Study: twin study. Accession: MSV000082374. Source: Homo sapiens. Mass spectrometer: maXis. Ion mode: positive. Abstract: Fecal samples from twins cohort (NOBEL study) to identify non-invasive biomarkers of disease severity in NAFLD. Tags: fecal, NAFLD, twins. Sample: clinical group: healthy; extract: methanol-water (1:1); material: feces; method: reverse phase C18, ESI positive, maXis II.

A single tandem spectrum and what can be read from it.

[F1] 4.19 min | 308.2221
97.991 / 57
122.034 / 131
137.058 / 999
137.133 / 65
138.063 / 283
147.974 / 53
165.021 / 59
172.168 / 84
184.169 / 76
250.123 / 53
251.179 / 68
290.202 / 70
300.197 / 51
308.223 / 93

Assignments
F1 (308.2221): The ion is C18H30NO3+. Class: Phenols.
Fragment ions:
308.223 C18H30NO3+ precursor
184.169 C11H22NO+
137.058 C8H9O2+
